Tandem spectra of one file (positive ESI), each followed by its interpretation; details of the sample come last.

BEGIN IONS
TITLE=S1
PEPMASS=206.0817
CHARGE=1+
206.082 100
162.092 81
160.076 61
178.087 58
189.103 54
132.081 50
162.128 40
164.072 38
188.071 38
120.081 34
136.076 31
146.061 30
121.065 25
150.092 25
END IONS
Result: The ion is C11H12NO3+. (p = 1.00). Energy setting: 50.
Peak formulas, by exact mass: 120.081: C8H10N+; 121.065: C8H9O+; 132.081: C9H10N+; 136.076: C8H10NO+; 146.061: C9H8NO+; 150.092: C9H12NO+; 160.076: C10H10NO+; 162.092: C10H12NO+; 164.072: C9H10NO2+; 178.087: C10H12NO2+; 188.071: C11H10NO2+; 206.082: precursor

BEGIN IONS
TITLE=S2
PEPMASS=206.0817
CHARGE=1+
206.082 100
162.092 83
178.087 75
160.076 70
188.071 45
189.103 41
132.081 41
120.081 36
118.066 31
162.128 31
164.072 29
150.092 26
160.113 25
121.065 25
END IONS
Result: The ion is C11H12NO3+. (p = 1.00). Energy setting: 50.
Peak formulas, by exact mass: 118.066: C8H8N+; 120.081: C8H10N+; 121.065: C8H9O+; 132.081: C9H10N+; 150.092: C9H12NO+; 160.076: C10H10NO+; 162.092: C10H12NO+; 164.072: C9H10NO2+; 178.087: C10H12NO2+; 188.071: C11H10NO2+; 206.082: precursor

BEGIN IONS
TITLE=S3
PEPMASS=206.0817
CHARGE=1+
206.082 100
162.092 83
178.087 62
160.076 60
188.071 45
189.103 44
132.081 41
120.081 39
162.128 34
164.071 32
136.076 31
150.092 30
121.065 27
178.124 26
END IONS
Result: The ion is C11H12NO3+. (p = 1.00). Energy setting: 50.
Peak formulas, by exact mass: 120.081: C8H10N+; 121.065: C8H9O+; 132.081: C9H10N+; 136.076: C8H10NO+; 150.092: C9H12NO+; 160.076: C10H10NO+; 162.092: C10H12NO+; 164.071: C9H10NO2+; 178.087: C10H12NO2+; 188.071: C11H10NO2+; 206.082: precursor

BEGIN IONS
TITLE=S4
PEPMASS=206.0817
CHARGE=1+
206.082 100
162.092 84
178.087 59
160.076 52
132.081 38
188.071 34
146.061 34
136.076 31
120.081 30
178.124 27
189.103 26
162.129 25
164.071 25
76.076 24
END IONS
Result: The ion is C11H12NO3+. (p = 1.00). Energy setting: 50.
Peak formulas, by exact mass: 120.081: C8H10N+; 132.081: C9H10N+; 136.076: C8H10NO+; 146.061: C9H8NO+; 160.076: C10H10NO+; 162.092: C10H12NO+; 164.071: C9H10NO2+; 178.087: C10H12NO2+; 188.071: C11H10NO2+; 206.082: precursor

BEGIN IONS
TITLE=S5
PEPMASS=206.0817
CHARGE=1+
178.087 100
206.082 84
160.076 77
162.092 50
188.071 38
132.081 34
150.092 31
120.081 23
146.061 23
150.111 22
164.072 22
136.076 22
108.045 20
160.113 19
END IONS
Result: The ion is C11H12NO3+. (p = 1.00). Energy setting: 50.
Peak formulas, by exact mass: 108.045: C6H6NO+; 120.081: C8H10N+; 132.081: C9H10N+; 136.076: C8H10NO+; 146.061: C9H8NO+; 150.092: C9H12NO+; 160.076: C10H10NO+; 162.092: C10H12NO+; 164.072: C9H10NO2+; 178.087: C10H12NO2+; 188.071: C11H10NO2+; 206.082: precursor

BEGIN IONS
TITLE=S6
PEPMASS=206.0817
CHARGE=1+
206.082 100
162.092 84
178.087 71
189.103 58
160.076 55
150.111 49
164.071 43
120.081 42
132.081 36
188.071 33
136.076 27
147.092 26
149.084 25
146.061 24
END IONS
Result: The ion is C11H12NO3+. (p = 1.00). Energy setting: 50.
Peak formulas, by exact mass: 120.081: C8H10N+; 132.081: C9H10N+; 136.076: C8H10NO+; 146.061: C9H8NO+; 149.084: C9H11NO+•; 160.076: C10H10NO+; 162.092: C10H12NO+; 164.071: C9H10NO2+; 178.087: C10H12NO2+; 188.071: C11H10NO2+; 206.082: precursor

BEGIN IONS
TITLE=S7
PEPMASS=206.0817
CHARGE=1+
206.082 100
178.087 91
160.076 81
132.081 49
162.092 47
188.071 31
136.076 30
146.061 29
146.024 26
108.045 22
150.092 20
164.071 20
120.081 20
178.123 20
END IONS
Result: The ion is C11H12NO3+. (p = 1.00). Energy setting: 50.
Peak formulas, by exact mass: 108.045: C6H6NO+; 120.081: C8H10N+; 132.081: C9H10N+; 136.076: C8H10NO+; 146.061: C9H8NO+; 150.092: C9H12NO+; 160.076: C10H10NO+; 162.092: C10H12NO+; 164.071: C9H10NO2+; 178.087: C10H12NO2+; 188.071: C11H10NO2+; 206.082: precursor

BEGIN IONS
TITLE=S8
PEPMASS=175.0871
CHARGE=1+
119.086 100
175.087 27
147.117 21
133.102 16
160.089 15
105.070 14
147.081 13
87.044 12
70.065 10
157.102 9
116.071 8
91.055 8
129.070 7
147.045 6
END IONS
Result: Likely formula C10H10N2O ([M+H]+, ion C10H11N2O+). (p = 0.79). Energy setting: 30.
Peak formulas, by exact mass: 70.065: C4H8N+; 91.055: C7H7+; 105.070: C8H9+; 119.086: C9H11+; 175.087: precursor

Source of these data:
Mass spectrometer: Thermo Orbitrap Exploris 480
Preparation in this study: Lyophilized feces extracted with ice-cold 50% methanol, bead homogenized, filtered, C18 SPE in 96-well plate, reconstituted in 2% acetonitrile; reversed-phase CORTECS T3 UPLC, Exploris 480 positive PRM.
Sample metadata: material: feces; extract: 50% methanol, C18 solid phase extraction; clinical group: ME/CFS patient; sample source: Fecal sample; condition: MECFS
Title: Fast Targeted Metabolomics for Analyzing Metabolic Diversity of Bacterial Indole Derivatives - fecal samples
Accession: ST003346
